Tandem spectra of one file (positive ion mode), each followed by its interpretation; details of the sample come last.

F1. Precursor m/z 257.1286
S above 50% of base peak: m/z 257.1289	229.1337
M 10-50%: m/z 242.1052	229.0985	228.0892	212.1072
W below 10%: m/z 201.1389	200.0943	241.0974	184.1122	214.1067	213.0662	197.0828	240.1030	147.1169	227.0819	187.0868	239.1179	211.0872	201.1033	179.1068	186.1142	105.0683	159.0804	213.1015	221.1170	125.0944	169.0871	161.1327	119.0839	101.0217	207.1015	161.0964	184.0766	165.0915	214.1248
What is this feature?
The ion is C15H17N2O2+. Confidence 1.00. It comes off at 428 s.
Peak assignments: 147.1169 C11H15+ (C4H2N2O2 lost); 179.1068 C11H15O2+ (C4H2N2 lost); 184.1122 C13H14N+ (C2H3NO2 lost); 187.0868 C11H11N2O+ (C4H6O lost); 200.0943 C12H12N2O+•; 201.1033 C12H13N2O+ (C3H4O lost); 201.1389 C13H17N2+ (C2O2 lost); 211.0872 C13H11N2O+ (C2H6O lost); 212.1072 C14H14NO+ (CH3NO lost); 213.0662 C12H9N2O2+ (C3H8 lost); 227.0819 C13H11N2O2+ (C2H6 lost); 228.0892 C13H12N2O2+•; 229.1337 C14H17N2O+ (CO lost); 239.1179 C15H15N2O+ (H2O lost); 240.1030 C15H14NO2+ (NH3 lost); 241.0974 C14H13N2O2+ (CH4 lost); 242.1052 C14H14N2O2+•; 257.1289 C15H17N2O2+ (precursor)

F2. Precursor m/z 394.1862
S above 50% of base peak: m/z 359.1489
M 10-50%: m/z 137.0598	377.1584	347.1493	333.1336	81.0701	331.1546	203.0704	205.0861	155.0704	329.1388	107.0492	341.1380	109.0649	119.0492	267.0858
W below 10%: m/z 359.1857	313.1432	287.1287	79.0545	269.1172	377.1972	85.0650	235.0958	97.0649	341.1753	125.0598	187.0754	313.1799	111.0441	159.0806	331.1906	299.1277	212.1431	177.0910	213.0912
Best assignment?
Ion C20H28NO7+, likely [M+NH4]+ of C20H24O7; structure open. Confidence 0.98. It comes off at 429 s.
Peak assignments: 79.0545 C6H7+; 81.0701 C6H9+; 85.0650 C5H9O+; 97.0649 C6H9O+; 107.0492 C7H7O+; 109.0649 C7H9O+; 111.0441 C6H7O2+; 119.0492 C8H7O+; 125.0598 C7H9O2+; 137.0598 C8H9O2+; 155.0704 C8H11O3+; 159.0806 C11H11O+; 177.0910 C11H13O2+; 187.0754 C12H11O2+; 203.0704 C12H11O3+ (C8H17NO4 lost); 205.0861 C12H13O3+ (C8H15NO4 lost); 212.1431 C15H18N+ (C5H10O7 lost); 213.0912 C14H13O2+ (C6H15NO5 lost); 235.0958 C13H15O4+ (C7H13NO3 lost); 267.0858 C13H15O6+ (C7H13NO lost); 269.1172 C17H17O3+ (C3H11NO4 lost); 287.1287 C17H19O4+ (C3H9NO3 lost); 299.1277 C18H19O4+ (C2H9NO3 lost); 313.1432 C19H21O4+ (CH7NO3 lost); 329.1388 C19H21O5+ (CH7NO2 lost); 331.1546 C19H23O5+ (CH5NO2 lost); 333.1336 C18H21O6+ (C2H7NO lost); 341.1380 C20H21O5+ (2 H2O + NH3 lost); 347.1493 C19H23O6+ (CH5NO lost); 359.1489 C20H23O6+ (H2O + NH3 lost)

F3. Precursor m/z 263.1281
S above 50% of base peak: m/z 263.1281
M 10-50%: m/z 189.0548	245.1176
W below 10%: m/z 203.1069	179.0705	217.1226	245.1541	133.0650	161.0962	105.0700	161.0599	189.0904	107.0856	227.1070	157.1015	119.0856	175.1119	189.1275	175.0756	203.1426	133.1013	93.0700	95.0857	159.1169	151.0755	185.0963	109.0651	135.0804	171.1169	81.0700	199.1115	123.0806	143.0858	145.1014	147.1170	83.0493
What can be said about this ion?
The ion is C15H19O4+. Confidence 1.00. It comes off at 430 s.
Peak assignments: 81.0700 C6H9+ (C9H10O4 lost); 83.0493 C5H7O+ (C10H12O3 lost); 93.0700 C7H9+ (C8H10O4 lost); 95.0857 C7H11+ (C8H8O4 lost); 105.0700 C8H9+ (C7H10O4 lost); 107.0856 C8H11+ (C7H8O4 lost); 109.0651 C7H9O+ (C8H10O3 lost); 119.0856 C9H11+ (C6H8O4 lost); 123.0806 C8H11O+ (C7H8O3 lost); 133.0650 C9H9O+ (C6H10O3 lost); 135.0804 C9H11O+ (C6H8O3 lost); 143.0858 C11H11+ (C4H8O4 lost); 147.1170 C11H15+ (C4H4O4 lost); 151.0755 C9H11O2+ (C6H8O2 lost); 157.1015 C12H13+ (C3H6O4 lost); 159.1169 C12H15+ (C3H4O4 lost); 161.0599 C10H9O2+ (C5H10O2 lost); 161.0962 C11H13O+ (C4H6O3 lost); 171.1169 C13H15+ (C2H4O4 lost); 175.0756 C11H11O2+ (C4H8O2 lost); 175.1119 C12H15O+ (C3H4O3 lost); 179.0705 C10H11O3+ (C5H8O lost); 185.0963 C13H13O+ (C2H6O3 lost); 189.0548 C11H9O3+ (C4H10O lost); 189.0904 C12H13O2+ (C3H6O2 lost); 189.1275 C13H17O+ (C2H2O3 lost); 199.1115 C14H15O+ (CH2O2 + H2O lost); 203.1069 C13H15O2+ (C2H4O2 lost); 217.1226 C14H17O2+ (CH2O2 lost); 227.1070 C15H15O2+ (2 H2O lost); 245.1176 C15H17O3+ (H2O lost); 263.1281 C15H19O4+ (precursor)

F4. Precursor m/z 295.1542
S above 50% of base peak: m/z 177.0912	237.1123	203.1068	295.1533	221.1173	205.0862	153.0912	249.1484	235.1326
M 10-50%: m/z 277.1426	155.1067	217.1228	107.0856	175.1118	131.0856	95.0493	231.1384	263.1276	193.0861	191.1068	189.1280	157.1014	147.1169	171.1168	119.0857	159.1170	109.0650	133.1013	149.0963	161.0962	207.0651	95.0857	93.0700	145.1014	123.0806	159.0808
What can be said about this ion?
The ion is C16H23O5+. Confidence 0.99. It comes off at 431 s.
Peak assignments: 93.0700 C7H9+; 95.0493 C6H7O+; 95.0857 C7H11+; 107.0856 C8H11+ (C8H12O5 lost); 109.0650 C7H9O+ (C9H14O4 lost); 119.0857 C9H11+ (C7H12O5 lost); 123.0806 C8H11O+ (C8H12O4 lost); 131.0856 C10H11+ (C6H12O5 lost); 147.1169 C11H15+ (C5H8O5 lost); 149.0963 C10H13O+ (C6H10O4 lost); 153.0912 C9H13O2+ (C7H10O3 lost); 155.1067 C9H15O2+ (C7H8O3 lost); 157.1014 C12H13+ (C4H10O5 lost); 159.0808 C11H11O+ (C5H12O4 lost); 159.1170 C12H15+ (C4H8O5 lost); 161.0962 C11H13O+ (C5H10O4 lost); 171.1168 C13H15+ (C3H8O5 lost); 175.1118 C12H15O+ (C4H8O4 lost); 177.0912 C11H13O2+ (C5H10O3 lost); 189.1280 C13H17O+ (C3H6O4 lost); 191.1068 C12H15O2+ (C4H8O3 lost); 193.0861 C11H13O3+ (C5H10O2 lost); 203.1068 C13H15O2+ (C3H8O3 lost); 205.0862 C12H13O3+ (C4H10O2 lost); 207.0651 C11H11O4+ (C5H12O lost); 217.1228 C14H17O2+ (C2H6O3 lost); 221.1173 C13H17O3+ (C3H6O2 lost); 231.1384 C15H19O2+ (CH2O2 + H2O lost); 235.1326 C14H19O3+ (C2H4O2 lost); 237.1123 C13H17O4+ (C3H6O lost); 249.1484 C15H21O3+ (CH2O2 lost); 263.1276 C15H19O4+ (CH4O lost); 295.1533 C16H23O5+ (precursor)

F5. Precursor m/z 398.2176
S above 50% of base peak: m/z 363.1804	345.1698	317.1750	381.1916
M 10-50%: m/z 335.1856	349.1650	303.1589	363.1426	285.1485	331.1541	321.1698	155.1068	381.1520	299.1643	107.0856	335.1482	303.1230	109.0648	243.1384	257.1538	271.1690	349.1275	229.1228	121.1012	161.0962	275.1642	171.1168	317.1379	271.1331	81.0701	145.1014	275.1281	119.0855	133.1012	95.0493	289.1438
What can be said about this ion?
Ion C20H32NO7+, likely [M+NH4]+ of C20H28O7; structure open. Confidence 0.98. It comes off at 433 s.
Peak assignments: 81.0701 C6H9+; 95.0493 C6H7O+; 107.0856 C8H11+; 109.0648 C7H9O+; 119.0855 C9H11+; 155.1068 C9H15O2+; 161.0962 C11H13O+; 171.1168 C13H15+; 257.1538 C17H21O2+ (C3H11NO5 lost); 271.1331 C17H19O3+ (C3H13NO4 lost); 271.1690 C18H23O2+ (C2H9NO5 lost); 275.1642 C17H23O3+ (C3H9NO4 lost); 285.1485 C18H21O3+ (C2H11NO4 lost); 289.1438 C17H21O4+ (C3H11NO3 lost); 299.1643 C19H23O3+ (CH9NO4 lost); 303.1230 C17H19O5+ (C3H13NO2 lost); 303.1589 C18H23O4+ (C2H9NO3 lost); 317.1379 C18H21O5+ (C2H11NO2 lost); 317.1750 C19H25O4+ (CH7NO3 lost); 321.1698 C18H25O5+ (C2H7NO2 lost); 331.1541 C19H23O5+ (CH9NO2 lost); 335.1482 C18H23O6+ (C2H9NO lost); 335.1856 C19H27O5+ (CH5NO2 lost); 345.1698 C20H25O5+ (2 H2O + NH3 lost); 349.1650 C19H25O6+ (CH7NO lost); 363.1804 C20H27O6+ (H2O + NH3 lost); 381.1916 C20H29O7+ (NH3 lost)

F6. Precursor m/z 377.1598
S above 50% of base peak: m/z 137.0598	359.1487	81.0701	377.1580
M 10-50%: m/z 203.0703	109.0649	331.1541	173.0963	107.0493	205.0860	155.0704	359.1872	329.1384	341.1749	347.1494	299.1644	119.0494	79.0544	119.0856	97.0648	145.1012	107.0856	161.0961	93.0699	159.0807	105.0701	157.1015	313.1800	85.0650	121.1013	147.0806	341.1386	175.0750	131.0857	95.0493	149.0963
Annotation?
The ion is C20H25O7+. Confidence 1.00. It comes off at 433 s.
Peak assignments: 79.0544 C6H7+; 81.0701 C6H9+; 85.0650 C5H9O+; 93.0699 C7H9+; 95.0493 C6H7O+; 97.0648 C6H9O+; 105.0701 C8H9+; 107.0493 C7H7O+; 107.0856 C8H11+; 109.0649 C7H9O+; 119.0494 C8H7O+; 119.0856 C9H11+; 131.0857 C10H11+; 137.0598 C8H9O2+; 147.0806 C10H11O+; 149.0963 C10H13O+; 155.0704 C8H11O3+; 157.1015 C12H13+; 159.0807 C11H11O+; 161.0961 C11H13O+; 173.0963 C12H13O+; 175.0750 C11H11O2+; 203.0703 C12H11O3+ (C8H14O4 lost); 205.0860 C12H13O3+ (C8H12O4 lost); 299.1644 C19H23O3+ (CH2O4 lost); 329.1384 C19H21O5+ (CH4O2 lost); 331.1541 C19H23O5+ (CH2O2 lost); 341.1386 C20H21O5+ (2 H2O lost); 347.1494 C19H23O6+ (CH2O lost); 359.1487 C20H23O6+ (H2O lost); 377.1580 C20H25O7+ (precursor)

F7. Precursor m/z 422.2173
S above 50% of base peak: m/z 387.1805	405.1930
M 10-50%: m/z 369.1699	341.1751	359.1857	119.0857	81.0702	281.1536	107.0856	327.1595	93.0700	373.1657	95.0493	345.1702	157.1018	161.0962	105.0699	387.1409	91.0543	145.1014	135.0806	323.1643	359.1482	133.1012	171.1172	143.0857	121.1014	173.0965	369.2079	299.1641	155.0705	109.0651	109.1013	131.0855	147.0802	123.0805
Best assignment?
Ion C22H32NO7+, likely [M+NH4]+ of C22H28O7; structure open. Confidence 0.93. It comes off at 435 s.
Peak assignments: 81.0702 C6H9+; 91.0543 C7H7+; 93.0700 C7H9+; 95.0493 C6H7O+; 105.0699 C8H9+; 107.0856 C8H11+; 109.0651 C7H9O+; 109.1013 C8H13+; 119.0857 C9H11+; 123.0805 C8H11O+; 131.0855 C10H11+; 135.0806 C9H11O+; 143.0857 C11H11+; 147.0802 C10H11O+; 155.0705 C8H11O3+; 157.1018 C12H13+; 161.0962 C11H13O+; 171.1172 C13H15+; 173.0965 C12H13O+; 281.1536 C19H21O2+ (C3H11NO5 lost); 299.1641 C19H23O3+ (C3H9NO4 lost); 323.1643 C21H23O3+ (CH9NO4 lost); 327.1595 C20H23O4+ (C2H9NO3 lost); 341.1751 C21H25O4+ (CH7NO3 lost); 345.1702 C20H25O5+ (C2H7NO2 lost); 359.1482 C20H23O6+ (C2H9NO lost); 359.1857 C21H27O5+ (CH5NO2 lost); 369.1699 C22H25O5+ (2 H2O + NH3 lost); 373.1657 C21H25O6+ (CH7NO lost); 387.1805 C22H27O6+ (H2O + NH3 lost)

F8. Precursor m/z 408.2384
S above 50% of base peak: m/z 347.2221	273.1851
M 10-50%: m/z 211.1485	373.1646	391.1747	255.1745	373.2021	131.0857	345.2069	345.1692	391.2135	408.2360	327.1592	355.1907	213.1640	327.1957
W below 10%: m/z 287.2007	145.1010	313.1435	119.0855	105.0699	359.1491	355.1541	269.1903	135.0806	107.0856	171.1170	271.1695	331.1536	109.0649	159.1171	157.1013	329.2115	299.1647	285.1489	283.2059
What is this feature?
Ion C22H34NO6+, likely [M+NH4]+ of C22H30O6; structure open. Confidence 0.98. It comes off at 435 s.
Peak assignments: 105.0699 C8H9+; 107.0856 C8H11+; 109.0649 C7H9O+; 119.0855 C9H11+; 131.0857 C10H11+; 135.0806 C9H11O+; 157.1013 C12H13+; 159.1171 C12H15+; 171.1170 C13H15+; 211.1485 C16H19+ (C6H15NO6 lost); 213.1640 C16H21+ (C6H13NO6 lost); 255.1745 C18H23O+ (C4H11NO5 lost); 269.1903 C19H25O+ (C3H9NO5 lost); 271.1695 C18H23O2+ (C4H11NO4 lost); 273.1851 C18H25O2+ (C4H9NO4 lost); 283.2059 C20H27O+ (C2H7NO5 lost); 287.2007 C19H27O2+ (C3H7NO4 lost); 299.1647 C19H23O3+ (C3H11NO3 lost); 313.1435 C19H21O4+ (C3H13NO2 lost); 327.1592 C20H23O4+ (C2H11NO2 lost); 327.1957 C21H27O3+ (CH7NO3 lost); 329.2115 C21H29O3+ (CH5NO3 lost); 331.1536 C19H23O5+ (C3H11NO lost); 345.1692 C20H25O5+ (C2H9NO lost); 345.2069 C21H29O4+ (CH5NO2 lost); 347.2221 C21H31O4+ (CH3NO2 lost); 355.1907 C22H27O4+ (2 H2O + NH3 lost); 373.2021 C22H29O5+ (H2O + NH3 lost); 408.2360 C22H34NO6+ (precursor)

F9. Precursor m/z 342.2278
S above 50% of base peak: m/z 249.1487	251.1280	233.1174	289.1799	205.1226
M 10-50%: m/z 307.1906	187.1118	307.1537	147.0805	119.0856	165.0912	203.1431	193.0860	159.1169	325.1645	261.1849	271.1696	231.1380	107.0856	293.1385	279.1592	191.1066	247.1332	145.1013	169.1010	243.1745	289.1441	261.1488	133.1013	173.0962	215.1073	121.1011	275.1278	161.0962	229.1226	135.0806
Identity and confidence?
Ion C18H32NO5+, likely [M+NH4]+ of C18H28O5; structure open. Confidence 0.96. It comes off at 435 s.
Peak assignments: 107.0856 C8H11+; 119.0856 C9H11+; 135.0806 C9H11O+; 147.0805 C10H11O+ (C8H21NO4 lost); 159.1169 C12H15+ (C6H17NO5 lost); 161.0962 C11H13O+ (C7H19NO4 lost); 165.0912 C10H13O2+ (C8H19NO3 lost); 169.1010 C13H13+ (C5H19NO5 lost); 173.0962 C12H13O+ (C6H19NO4 lost); 187.1118 C13H15O+ (C5H17NO4 lost); 229.1226 C15H17O2+ (C3H15NO3 lost); 231.1380 C15H19O2+ (C3H13NO3 lost); 243.1745 C17H23O+ (CH9NO4 lost); 247.1332 C15H19O3+ (C3H13NO2 lost); 249.1487 C15H21O3+ (C3H11NO2 lost); 261.1488 C16H21O3+ (C2H11NO2 lost); 261.1849 C17H25O2+ (CH7NO3 lost); 271.1696 C18H23O2+ (H9NO3 lost); 279.1592 C16H23O4+ (C2H9NO lost); 289.1799 C18H25O3+ (2 H2O + NH3 lost); 307.1906 C18H27O4+ (H2O + NH3 lost)

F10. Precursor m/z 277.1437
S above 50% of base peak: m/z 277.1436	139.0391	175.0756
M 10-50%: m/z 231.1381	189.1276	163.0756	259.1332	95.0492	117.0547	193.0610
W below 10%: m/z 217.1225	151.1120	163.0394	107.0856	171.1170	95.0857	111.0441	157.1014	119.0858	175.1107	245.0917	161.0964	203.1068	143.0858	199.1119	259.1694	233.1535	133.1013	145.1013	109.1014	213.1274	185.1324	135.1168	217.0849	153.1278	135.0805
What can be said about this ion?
The ion is C16H21O4+. Confidence 1.00. It comes off at 436 s.
Peak assignments: 95.0492 C6H7O+ (C10H14O3 lost); 95.0857 C7H11+ (C9H10O4 lost); 107.0856 C8H11+ (C8H10O4 lost); 109.1014 C8H13+ (C8H8O4 lost); 111.0441 C6H7O2+ (C10H14O2 lost); 117.0547 C5H9O3+ (C11H12O lost); 119.0858 C9H11+ (C7H10O4 lost); 135.0805 C9H11O+ (C7H10O3 lost); 135.1168 C10H15+ (C6H6O4 lost); 139.0391 C7H7O3+ (C9H14O lost); 143.0858 C11H11+ (C5H10O4 lost); 151.1120 C10H15O+ (C6H6O3 lost); 153.1278 C10H17O+ (C6H4O3 lost); 157.1014 C12H13+ (C4H8O4 lost); 161.0964 C11H13O+ (C5H8O3 lost); 163.0394 C9H7O3+ (C7H14O lost); 163.0756 C10H11O2+ (C6H10O2 lost); 171.1170 C13H15+ (C3H6O4 lost); 175.0756 C11H11O2+ (C5H10O2 lost); 185.1324 C14H17+ (C2H4O4 lost); 189.1276 C13H17O+ (C3H4O3 lost); 199.1119 C14H15O+ (C2H6O3 lost); 203.1068 C13H15O2+ (C3H6O2 lost); 213.1274 C15H17O+ (CH2O2 + H2O lost); 217.1225 C14H17O2+ (C2H4O2 lost); 231.1381 C15H19O2+ (CH2O2 lost); 233.1535 C15H21O2+ (CO2 lost); 259.1332 C16H19O3+ (H2O lost); 277.1436 C16H21O4+ (precursor)

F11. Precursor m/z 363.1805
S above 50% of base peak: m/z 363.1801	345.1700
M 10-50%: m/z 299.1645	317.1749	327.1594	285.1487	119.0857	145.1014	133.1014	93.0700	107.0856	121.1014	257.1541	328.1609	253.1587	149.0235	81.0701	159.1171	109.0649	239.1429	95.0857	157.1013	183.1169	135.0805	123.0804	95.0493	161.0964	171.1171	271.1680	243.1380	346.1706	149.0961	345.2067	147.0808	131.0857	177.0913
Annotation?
The ion is C20H27O6+. Confidence 1.00. It comes off at 436 s.
Peak assignments: 81.0701 C6H9+; 93.0700 C7H9+; 95.0493 C6H7O+; 95.0857 C7H11+; 107.0856 C8H11+; 109.0649 C7H9O+; 119.0857 C9H11+; 123.0804 C8H11O+; 131.0857 C10H11+; 135.0805 C9H11O+; 147.0808 C10H11O+; 149.0235 C8H5O3+; 149.0961 C10H13O+; 157.1013 C12H13+; 159.1171 C12H15+; 161.0964 C11H13O+; 171.1171 C13H15+ (C7H12O6 lost); 177.0913 C11H13O2+ (C9H14O4 lost); 183.1169 C14H15+ (C6H12O6 lost); 239.1429 C17H19O+ (C3H8O5 lost); 243.1380 C16H19O2+ (C4H8O4 lost); 253.1587 C18H21O+ (C2H6O5 lost); 257.1541 C17H21O2+ (C3H6O4 lost); 285.1487 C18H21O3+ (C2H6O3 lost); 299.1645 C19H23O3+ (CH2O2 + H2O lost); 317.1749 C19H25O4+ (CH2O2 lost); 327.1594 C20H23O4+ (2 H2O lost); 345.1700 C20H25O5+ (H2O lost); 363.1801 C20H27O6+ (precursor)

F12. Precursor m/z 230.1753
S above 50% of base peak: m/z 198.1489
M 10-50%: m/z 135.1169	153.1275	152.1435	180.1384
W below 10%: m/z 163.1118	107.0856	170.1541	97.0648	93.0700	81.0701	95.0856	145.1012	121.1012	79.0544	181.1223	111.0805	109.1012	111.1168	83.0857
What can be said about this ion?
Ion C12H24NO3+, likely [M+H]+ of C12H23NO3; structure open. Confidence 1.00. It comes off at 437 s.
Peak assignments: 81.0701 C6H9+ (C6H15NO3 lost); 93.0700 C7H9+ (C5H15NO3 lost); 95.0856 C7H11+ (C5H13NO3 lost); 97.0648 C6H9O+ (C6H15NO2 lost); 107.0856 C8H11+ (C4H13NO3 lost); 135.1169 C10H15+ (C2H9NO3 lost); 152.1435 C10H18N+ (C2H6O3 lost); 153.1275 C10H17O+ (C2H7NO2 lost); 163.1118 C11H15O+ (CH9NO2 lost); 170.1541 C10H20NO+ (C2H4O2 lost); 180.1384 C11H18NO+ (CH6O2 lost); 198.1489 C11H20NO2+ (CH4O lost)

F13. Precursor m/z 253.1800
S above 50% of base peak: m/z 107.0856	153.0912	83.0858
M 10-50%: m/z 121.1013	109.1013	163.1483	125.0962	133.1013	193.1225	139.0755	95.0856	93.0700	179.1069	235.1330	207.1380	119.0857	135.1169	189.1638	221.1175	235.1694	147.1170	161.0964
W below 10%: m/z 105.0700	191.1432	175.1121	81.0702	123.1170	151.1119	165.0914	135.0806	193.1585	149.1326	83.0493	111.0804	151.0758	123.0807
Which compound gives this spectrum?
The ion is C15H25O3+. Confidence 1.00. It comes off at 438 s.
Peak assignments: 81.0702 C6H9+ (C9H16O3 lost); 83.0493 C5H7O+ (C10H18O2 lost); 83.0858 C6H11+ (C9H14O3 lost); 93.0700 C7H9+ (C8H16O3 lost); 95.0856 C7H11+ (C8H14O3 lost); 105.0700 C8H9+ (C7H16O3 lost); 107.0856 C8H11+ (C7H14O3 lost); 109.1013 C8H13+ (C7H12O3 lost); 111.0804 C7H11O+ (C8H14O2 lost); 119.0857 C9H11+ (C6H14O3 lost); 123.0807 C8H11O+ (C7H14O2 lost); 123.1170 C9H15+ (C6H10O3 lost); 125.0962 C8H13O+ (C7H12O2 lost); 135.0806 C9H11O+ (C6H14O2 lost); 135.1169 C10H15+ (C5H10O3 lost); 139.0755 C8H11O2+ (C7H14O lost); 147.1170 C11H15+ (C4H10O3 lost); 149.1326 C11H17+ (C4H8O3 lost); 151.0758 C9H11O2+ (C6H14O lost); 151.1119 C10H15O+ (C5H10O2 lost); 153.0912 C9H13O2+ (C6H12O lost); 163.1483 C12H19+ (C3H6O3 lost); 165.0914 C10H13O2+ (C5H12O lost); 175.1121 C12H15O+ (C3H10O2 lost); 179.1069 C11H15O2+ (C4H10O lost); 189.1638 C14H21+ (CH2O2 + H2O lost); 191.1432 C13H19O+ (C2H6O2 lost); 193.1225 C12H17O2+ (C3H8O lost); 193.1585 C13H21O+ (C2H4O2 lost); 207.1380 C13H19O2+ (C2H6O lost); 235.1694 C15H23O2+ (H2O lost)

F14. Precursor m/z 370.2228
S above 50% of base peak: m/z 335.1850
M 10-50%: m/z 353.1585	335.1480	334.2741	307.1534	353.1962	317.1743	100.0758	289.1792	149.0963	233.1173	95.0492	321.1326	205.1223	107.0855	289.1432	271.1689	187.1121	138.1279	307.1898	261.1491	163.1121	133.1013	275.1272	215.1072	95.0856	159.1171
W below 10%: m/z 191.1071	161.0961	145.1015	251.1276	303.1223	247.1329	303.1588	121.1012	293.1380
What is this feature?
Ion C19H32NO6+, likely [M+NH4]+ of C19H28O6; structure open. Confidence 0.92. It comes off at 439 s.
Peak assignments: 95.0492 C6H7O+; 95.0856 C7H11+; 107.0855 C8H11+; 149.0963 C10H13O+; 159.1171 C12H15+; 161.0961 C11H13O+; 163.1121 C11H15O+; 187.1121 C13H15O+ (C6H17NO5 lost); 191.1071 C12H15O2+ (C7H17NO4 lost); 205.1223 C13H17O2+ (C6H15NO4 lost); 251.1276 C14H19O4+ (C5H13NO2 lost); 261.1491 C16H21O3+ (C3H11NO3 lost); 271.1689 C18H23O2+ (CH9NO4 lost); 275.1272 C16H19O4+ (C3H13NO2 lost); 289.1432 C17H21O4+ (C2H11NO2 lost); 289.1792 C18H25O3+ (CH7NO3 lost); 293.1380 C16H21O5+ (C3H11NO lost); 303.1588 C18H23O4+ (CH9NO2 lost); 307.1534 C17H23O5+ (C2H9NO lost); 307.1898 C18H27O4+ (CH5NO2 lost); 317.1743 C19H25O4+ (2 H2O + NH3 lost); 335.1850 C19H27O5+ (H2O + NH3 lost); 353.1962 C19H29O6+ (NH3 lost)

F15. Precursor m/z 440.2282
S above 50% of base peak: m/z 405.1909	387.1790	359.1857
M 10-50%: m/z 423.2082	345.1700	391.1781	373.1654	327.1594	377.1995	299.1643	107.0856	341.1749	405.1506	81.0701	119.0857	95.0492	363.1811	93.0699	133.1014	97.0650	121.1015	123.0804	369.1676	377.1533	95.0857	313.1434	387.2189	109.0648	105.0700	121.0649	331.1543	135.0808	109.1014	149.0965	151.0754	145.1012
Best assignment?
Ion C22H34NO8+, likely [M+NH4]+ of C22H30O8; structure open. Confidence 0.96. It comes off at 439 s.
Peak assignments: 81.0701 C6H9+; 93.0699 C7H9+; 95.0492 C6H7O+; 95.0857 C7H11+; 97.0650 C6H9O+; 105.0700 C8H9+; 107.0856 C8H11+; 109.0648 C7H9O+; 109.1014 C8H13+; 119.0857 C9H11+; 121.0649 C8H9O+; 123.0804 C8H11O+; 135.0808 C9H11O+; 149.0965 C10H13O+; 151.0754 C9H11O2+; 299.1643 C19H23O3+ (C3H11NO5 lost); 313.1434 C19H21O4+ (C3H13NO4 lost); 327.1594 C20H23O4+ (C2H11NO4 lost); 331.1543 C19H23O5+ (C3H11NO3 lost); 341.1749 C21H25O4+ (CH9NO4 lost); 345.1700 C20H25O5+ (C2H9NO3 lost); 359.1857 C21H27O5+ (CH7NO3 lost); 363.1811 C20H27O6+ (C2H7NO2 lost); 373.1654 C21H25O6+ (CH9NO2 lost); 405.1909 C22H29O7+ (H2O + NH3 lost)

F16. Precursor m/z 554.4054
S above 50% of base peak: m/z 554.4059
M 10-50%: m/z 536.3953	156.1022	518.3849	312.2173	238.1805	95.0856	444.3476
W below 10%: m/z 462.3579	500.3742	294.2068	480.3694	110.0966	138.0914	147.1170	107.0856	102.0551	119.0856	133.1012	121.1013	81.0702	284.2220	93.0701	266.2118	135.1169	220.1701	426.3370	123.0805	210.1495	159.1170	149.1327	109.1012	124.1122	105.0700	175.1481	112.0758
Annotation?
Ion C31H56NO7+, likely [M+H]+ of C31H55NO7; structure open. Confidence 0.89. It comes off at 440 s.
Peak assignments: 81.0702 C6H9+; 93.0701 C7H9+; 95.0856 C7H11+; 102.0551 C4H8NO2+; 105.0700 C8H9+; 107.0856 C8H11+; 109.1012 C8H13+; 110.0966 C7H12N+; 112.0758 C6H10NO+; 119.0856 C9H11+; 123.0805 C8H11O+; 124.1122 C8H14N+; 135.1169 C10H15+; 138.0914 C8H12NO+; 147.1170 C11H15+; 149.1327 C11H17+; 156.1022 C8H14NO2+; 159.1170 C12H15+; 175.1481 C13H19+; 210.1495 C12H20NO2+; 220.1701 C14H22NO+; 238.1805 C14H24NO2+; 266.2118 C16H28NO2+; 284.2220 C16H30NO3+; 294.2068 C17H28NO3+; 312.2173 C17H30NO4+; 426.3370 C28H44NO2+ (C3H12O5 lost); 444.3476 C28H46NO3+ (C3H10O4 lost); 462.3579 C28H48NO4+ (C3H8O3 lost); 480.3694 C28H50NO5+ (C3H6O2 lost); 500.3742 C31H50NO4+ (3 H2O lost); 518.3849 C31H52NO5+ (2 H2O lost); 536.3953 C31H54NO6+ (H2O lost); 554.4059 C31H56NO7+ (precursor)

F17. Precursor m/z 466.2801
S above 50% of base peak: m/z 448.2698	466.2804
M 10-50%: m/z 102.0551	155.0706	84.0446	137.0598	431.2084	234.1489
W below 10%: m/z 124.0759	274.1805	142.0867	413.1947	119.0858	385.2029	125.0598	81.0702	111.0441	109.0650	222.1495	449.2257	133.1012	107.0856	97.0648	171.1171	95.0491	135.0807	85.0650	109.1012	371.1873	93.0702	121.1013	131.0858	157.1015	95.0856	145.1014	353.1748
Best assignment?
The ion is C25H40NO7+. Confidence 1.00. It comes off at 440 s.
Peak assignments: 81.0702 C6H9+; 84.0446 C4H6NO+; 85.0650 C5H9O+; 93.0702 C7H9+; 95.0491 C6H7O+; 95.0856 C7H11+; 97.0648 C6H9O+; 102.0551 C4H8NO2+; 107.0856 C8H11+; 109.0650 C7H9O+; 109.1012 C8H13+; 111.0441 C6H7O2+; 119.0858 C9H11+; 124.0759 C7H10NO+; 125.0598 C7H9O2+; 131.0858 C10H11+; 135.0807 C9H11O+; 137.0598 C8H9O2+; 142.0867 C7H12NO2+; 155.0706 C8H11O3+; 157.1015 C12H13+; 171.1171 C13H15+; 222.1495 C13H20NO2+; 234.1489 C14H20NO2+; 274.1805 C17H24NO2+ (C8H16O5 lost); 448.2698 C25H38NO6+ (H2O lost); 466.2804 C25H40NO7+ (precursor)

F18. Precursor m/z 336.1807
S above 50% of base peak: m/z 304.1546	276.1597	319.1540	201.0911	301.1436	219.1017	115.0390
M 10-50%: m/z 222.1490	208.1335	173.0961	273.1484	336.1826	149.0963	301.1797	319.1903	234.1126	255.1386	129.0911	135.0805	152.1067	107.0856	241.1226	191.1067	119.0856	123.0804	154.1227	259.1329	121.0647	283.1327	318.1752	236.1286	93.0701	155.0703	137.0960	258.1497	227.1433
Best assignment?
The ion is C18H26NO5+. Confidence 1.00. It comes off at 441 s.
Peak assignments: 93.0701 C7H9+; 107.0856 C8H11+; 115.0390 C5H7O3+; 119.0856 C9H11+; 121.0647 C8H9O+; 123.0804 C8H11O+; 129.0911 C7H13O2+; 135.0805 C9H11O+; 137.0960 C9H13O+ (C9H13NO4 lost); 149.0963 C10H13O+ (C8H13NO4 lost); 152.1067 C9H14NO+ (C9H12O4 lost); 154.1227 C9H16NO+ (C9H10O4 lost); 155.0703 C8H11O3+ (C10H15NO2 lost); 173.0961 C12H13O+ (C6H13NO4 lost); 191.1067 C12H15O2+ (C6H11NO3 lost); 201.0911 C13H13O2+ (C5H13NO3 lost); 208.1335 C12H18NO2+ (C6H8O3 lost); 219.1017 C13H15O3+ (C5H11NO2 lost); 222.1490 C13H20NO2+ (C5H6O3 lost); 227.1433 C16H19O+ (C2H7NO4 lost); 234.1126 C13H16NO3+ (C5H10O2 lost); 236.1286 C13H18NO3+ (C5H8O2 lost); 241.1226 C16H17O2+ (C2H9NO3 lost); 255.1386 C17H19O2+ (CH7NO3 lost); 258.1497 C16H20NO2+ (C2H6O3 lost); 259.1329 C16H19O3+ (C2H7NO2 lost); 273.1484 C17H21O3+ (CH5NO2 lost); 276.1597 C16H22NO3+ (C2H4O2 lost); 283.1327 C18H19O3+ (2 H2O + NH3 lost); 301.1436 C18H21O4+ (H2O + NH3 lost); 304.1546 C17H22NO4+ (CH4O lost); 319.1540 C18H23O5+ (NH3 lost); 336.1826 C18H26NO5+ (precursor)

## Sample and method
Source given for the study: Ocean Environmental Samples
Mass spectrometer: Q Exactive
This injection: method: Q Exactive
Study: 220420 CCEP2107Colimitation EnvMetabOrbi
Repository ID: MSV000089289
